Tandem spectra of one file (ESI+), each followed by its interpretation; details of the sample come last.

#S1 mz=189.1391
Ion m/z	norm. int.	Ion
189.139	100	C12H17N2+ precursor
134.096	64	C9H12N+ loss of C3H5N
149.121	42
135.101	17
131.073	12
160.113	10	C11H14N+ loss of CH3N
148.115	9
119.974	9
161.119	8
121.086	8
146.097	7	C10H12N+ loss of C2H5N
133.074	7	C8H9N2+ loss of C4H8
117.960	6
174.110	5
The ion is C12H17N2+. Elutes at 13.9 min.

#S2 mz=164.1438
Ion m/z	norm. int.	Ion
164.144	100	C11H18N+ precursor
135.104	55
134.096	26	C9H12N+ loss of C2H6
149.120	23
148.113	12	C10H14N+ loss of CH4
136.108	10
120.081	8	C8H10N+ loss of C3H8
107.073	4
150.126	4
162.121	3
93.069	3	C7H9+ loss of C4H9N
134.063	3
118.072	3
121.089	3
146.099	3
137.111	3
146.075	2
122.100	2
147.087	2
134.126	2
106.067	2
103.051	2
Ion C11H18N+, likely [M+H]+ of C11H17N; structure open. Elutes at 14.1 min.

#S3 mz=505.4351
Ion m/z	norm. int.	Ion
505.434	100	C29H58N2NaO3+ precursor
199.181	36	C11H23N2O+
200.182	6
503.420	3
503.428	3
437.234	2
143.117	2	C7H15N2O+
270.980	2
502.429	1
463.381	1
135.001	1
201.189	1
437.875	1
129.998	1
270.321	1
114.061	1
219.176	1
222.127	1
304.970	1
467.348	1
143.170	1
503.358	1
Ion C29H58N2NaO3+, likely [M+Na]+ of C29H58N2O3; structure open. Another ion of the same compound would help confirm this. Elutes at 14.4 min.

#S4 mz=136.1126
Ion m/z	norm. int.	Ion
136.112	100	C9H14N+ precursor
121.089	18
120.081	10	C8H10N+ loss of CH4
134.097	9
106.065	4	C7H8N+ loss of C2H6
122.093	3
117.056	1
93.071	1	C7H9+ loss of C2H5N
124.072	1
105.057	1
108.085	1
95.086	1	C7H11+ loss of C2H3N
118.066	1
107.058	1
123.085	1
92.062	1
91.054	1	C7H7+ loss of C2H7N
122.939	1
130.952	1
The ion is C9H14N+. Likely class: Pyridines and derivatives. Elutes at 14.4 min.

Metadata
Sample origin: Streptococcus gordonii
Instrument: maXis
Material: biofilm extract
Data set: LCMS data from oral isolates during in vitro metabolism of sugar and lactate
